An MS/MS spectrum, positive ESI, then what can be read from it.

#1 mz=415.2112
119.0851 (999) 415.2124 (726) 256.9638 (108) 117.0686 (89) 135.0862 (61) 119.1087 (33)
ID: Composition C24H31O6+; not identified further. (p = 0.90). Retention 0.6 min.
Peak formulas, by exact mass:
m/z 119.0851 C9H11+
m/z 415.2124 C24H31O6+ (precursor)

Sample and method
Run details: material: lipid standards; method: positive mode; run type: standard
Title: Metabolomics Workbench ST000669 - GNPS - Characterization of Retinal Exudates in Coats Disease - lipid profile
